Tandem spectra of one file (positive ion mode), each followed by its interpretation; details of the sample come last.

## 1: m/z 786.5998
strong (>30%): 184.0728 [C5H15NO4P+]
medium (5-30%): 786.5977 [precursor]
Assignment: Composition C44H85NO8P+; not identified further. Likely class: Glycerophospholipids.

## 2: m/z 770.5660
strong (>30%): 184.0728 [C5H15NO4P+]
weak (<5%): 146.9812
Assignment: Likely formula C43H80NO8P ([M+H]+, ion C43H81NO8P+). Likely class: Glycerophospholipids.

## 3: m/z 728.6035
strong (>30%): 264.2674 [C18H34N+] 548.5359 [C36H70NO2+]
medium (5-30%): 252.2687 [C17H34N+] 282.2805 530.5284 [C36H68NO+] 710.5904 [C42H80NO7+]
weak (<5%): 204.8055 246.8048 253.8885 344.0385 455.7651 578.4504
Assignment: Lipid: HexCer 18:1;O2/18:0 (C42H81NO8, [M+H]+).

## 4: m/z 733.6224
strong (>30%): 184.0727 [C5H15NO4P+]
weak (<5%): 185.0763
Assignment: Likely formula C41H85N2O6P ([M+H]+, ion C41H86N2O6P+). Likely class: Sphingolipids.

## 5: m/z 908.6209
strong (>30%): 631.5639 [C41H75O4+]
medium (5-30%): 341.3037 [C21H41O3+]
Assignment: Level 3: PI 38:2 | C47H87O13P | [M+NH4]+.

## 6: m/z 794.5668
strong (>30%): 184.0727 [C5H15NO4P+] 653.5477 [C43H73O4+]
medium (5-30%): 367.3200 [C23H43O3+]
Assignment: Composition C45H81NO8P+; not identified further. Likely class: Glycerophospholipids.

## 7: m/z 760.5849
strong (>30%): 184.0728 [C5H15NO4P+]
medium (5-30%): 760.5820 [precursor]
Assignment: Likely formula C42H82NO8P ([M+H]+, ion C42H83NO8P+). Likely class: Glycerophospholipids.

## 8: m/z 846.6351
strong (>30%): 184.0726 [C5H15NO4P+]
medium (5-30%): 801.6183
weak (<5%): 93.8948 98.0807 155.9273 247.0180 268.8633 339.8586 702.2336
Assignment: Level 3: PC O-42:7 | C50H88NO7P | [M+H]+.

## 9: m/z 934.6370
strong (>30%): 657.5812 [C43H77O4+]
medium (5-30%): 83.0473 226.8873 281.1102 376.7851 464.0789 502.9976 515.5291
weak (<5%): 93.8903
Assignment: Fragments are those of a phosphatidylinositol. Mass fits PI 40:3, C49H89O13P, as [M+NH4]+.

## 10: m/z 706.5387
strong (>30%): 184.0728 [C5H15NO4P+] 565.5190 [C36H69O4+]
medium (5-30%): 73.0000 82.8773 612.2190
Assignment: Composition C38H77NO8P+; not identified further. Likely class: Glycerophospholipids.

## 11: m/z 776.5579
strong (>30%): 184.0728 [C5H15NO4P+]
medium (5-30%): 185.0763 186.0771 385.2720 [C25H37O3+]
weak (<5%): 392.2910
Assignment: Composition C45H79NO7P+; not identified further. Likely class: Glycerophospholipids.

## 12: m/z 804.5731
strong (>30%): 184.0725 619.5632 [C40H75O4+]
medium (5-30%): 83.0856 [C6H11+] 187.8970 632.1063 746.6011
weak (<5%): 141.1181
Assignment: Lipid: PS 37:1 (C43H82NO10P, [M+H]+).

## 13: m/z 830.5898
strong (>30%): 184.0734 645.5794 [C42H77O4+]
medium (5-30%): 225.7701 517.9654 518.2040 591.5327 [C38H71O4+]
Assignment: [M+H]+ of PS 39:2, C45H84NO10P (rule-based lipid annotation).

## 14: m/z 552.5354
strong (>30%): 250.2515 [C17H32N+] 264.2677 [C18H34N+]
medium (5-30%): 53.0266 137.9354 238.2520 [C16H32N+] 268.2628 [C17H34NO+] 282.2767 417.3889 513.2960 534.5233 [C35H68NO2+]
Assignment: [M+H]+ of Cer 35:1;O2, C35H69NO3 (rule-based lipid annotation). Sum composition; the individual chains are not resolved.

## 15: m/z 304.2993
strong (>30%): 111.1161 [C8H15+] 304.2982 [precursor]
medium (5-30%): 111.1097 119.9716 199.1691
Assignment: Composition C21H38N+; not identified further.

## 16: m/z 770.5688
strong (>30%): 184.0728 [C5H15NO4P+]
weak (<5%): 629.5488
Assignment: Ion formula probably C43H81NO8P+.

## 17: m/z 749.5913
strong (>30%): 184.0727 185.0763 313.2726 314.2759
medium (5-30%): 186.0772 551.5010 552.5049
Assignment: Unknown.

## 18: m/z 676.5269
strong (>30%): 313.2722 [C19H37O3+]
medium (5-30%): 91.9256 113.9817 [C3NO4+] 143.1876 285.2410 [C17H33O3+] 364.2583 [C18H39NO4P+] 382.8678 394.0295 414.4212 449.8224 535.5023 624.1765
Assignment: Likely formula C37H74NO7P ([M+H]+, ion C37H75NO7P+). Likely class: Glycerophospholipids.

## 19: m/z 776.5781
strong (>30%): 184.0727 [C5H15NO4P+] 385.2719 591.5685 [C39H75O3+]
medium (5-30%): 57.0337 [C3H5O+] 57.0700 [C4H9+] 71.0855 [C5H11+] 85.1009 [C6H13+] 185.0761 186.0773 392.2919
weak (<5%): 106.0498 307.2988 313.2721 396.8734
Assignment: Likely formula C42H82NO9P ([M+H]+, ion C42H83NO9P+). Likely class: Glycerophospholipids.

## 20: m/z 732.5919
strong (>30%): 184.0728 [C5H15NO4P+]
medium (5-30%): 732.5865 [precursor]
weak (<5%): 591.5319
Assignment: [M+H]+ of PC O-33:1, C41H82NO7P.

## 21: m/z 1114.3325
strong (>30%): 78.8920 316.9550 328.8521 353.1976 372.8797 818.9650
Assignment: Not annotated.

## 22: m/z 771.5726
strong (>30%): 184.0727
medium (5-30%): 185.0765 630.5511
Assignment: Not annotated.

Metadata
Source: Homo sapiens
Mass spectrometer: Thermo Q Exactive Orbitrap
Material: prostate cancer cells
Strain: CWR22res
Genotype: empty vector control
Extract: butanol-methanol 1:1
Run details: condition: CWR22res_EV; chromatography: Reversed phase; Acquity CSH C18 (100 x 2.1mm, 1.7um)
Project: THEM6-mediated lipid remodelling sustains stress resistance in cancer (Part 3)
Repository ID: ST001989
